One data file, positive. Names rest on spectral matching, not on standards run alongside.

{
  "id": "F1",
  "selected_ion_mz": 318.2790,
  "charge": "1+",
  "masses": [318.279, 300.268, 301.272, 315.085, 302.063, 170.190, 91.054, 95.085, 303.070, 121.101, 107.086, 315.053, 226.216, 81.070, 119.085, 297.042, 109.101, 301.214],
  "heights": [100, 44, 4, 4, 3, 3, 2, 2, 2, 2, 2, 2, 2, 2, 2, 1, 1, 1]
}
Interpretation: Composition C21H36NO+; not identified further. Observed at 530 s.

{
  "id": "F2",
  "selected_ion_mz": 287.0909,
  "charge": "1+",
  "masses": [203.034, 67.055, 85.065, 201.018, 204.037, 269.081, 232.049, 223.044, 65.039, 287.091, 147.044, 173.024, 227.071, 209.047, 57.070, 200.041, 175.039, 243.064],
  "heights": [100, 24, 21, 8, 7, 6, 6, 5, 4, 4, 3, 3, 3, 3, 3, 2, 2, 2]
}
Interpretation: Fragments: 203.034 C11H7O4+, 67.055 C5H7+. Composition C16H15O5+; not identified further. Class: Coumarins and derivatives. Observed at 530 s.

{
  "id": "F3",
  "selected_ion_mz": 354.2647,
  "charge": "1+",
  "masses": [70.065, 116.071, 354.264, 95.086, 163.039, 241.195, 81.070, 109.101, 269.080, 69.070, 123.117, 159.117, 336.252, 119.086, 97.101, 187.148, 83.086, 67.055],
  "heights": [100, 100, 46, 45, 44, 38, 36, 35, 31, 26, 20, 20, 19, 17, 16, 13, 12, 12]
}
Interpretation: Fragment formulas: 116.071 C5H10NO2+, 95.086 C7H11+, 70.065 C4H8N+. Tentative composition C20H36NO4+. Observed at 532 s.

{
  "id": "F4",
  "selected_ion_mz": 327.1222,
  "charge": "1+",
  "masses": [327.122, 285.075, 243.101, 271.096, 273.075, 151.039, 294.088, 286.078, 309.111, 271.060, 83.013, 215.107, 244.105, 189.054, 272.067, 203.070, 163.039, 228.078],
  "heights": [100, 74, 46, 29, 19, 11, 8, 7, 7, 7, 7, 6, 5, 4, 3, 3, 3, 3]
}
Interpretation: Assigned ions: 285.075 C16H13O5+, 271.096 C16H15O4+, 243.101 C15H15O3+. [M+H]+ of C19H18O5. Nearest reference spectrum Unguinol, CC=C(C)c1cc(O)c(C)c2c1Oc1cc(O)cc(C)c1C(=O)O2; the fit is partial, so an isomer is as likely. Observed at 534 s.

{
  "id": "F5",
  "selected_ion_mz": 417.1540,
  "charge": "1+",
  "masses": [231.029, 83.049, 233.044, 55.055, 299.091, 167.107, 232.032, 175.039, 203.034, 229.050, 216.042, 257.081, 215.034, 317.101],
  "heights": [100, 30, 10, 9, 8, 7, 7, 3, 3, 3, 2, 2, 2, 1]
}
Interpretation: Fragment formulas: 231.029 C12H7O5+, 83.049 C5H7O+. Putatively [3-hydroxy-1-(4-methoxy-7-oxofuro[3,2-g]chromen-9-yl)oxy-3-methylbutan-2-yl] (E)-2-methylbut-2-enoate (C22H24O8, [M+H]+): CC=C(C)C(=O)OC(COc1c2occc2c(OC)c2ccc(=O)oc12)C(C)(C)O. Belongs to Phenylpropanoids and polyketides / Coumarins and derivatives. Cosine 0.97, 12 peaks. Observed at 536 s.

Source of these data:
MS platform: Q-Exactive plus
Material: NIH standard mixture
Dose: concentration level 1
Method: MS1 resolution 17K, TOP8
Run type: standard
Study: MassFuser evaluation - NIH and NIST datasets
Accession: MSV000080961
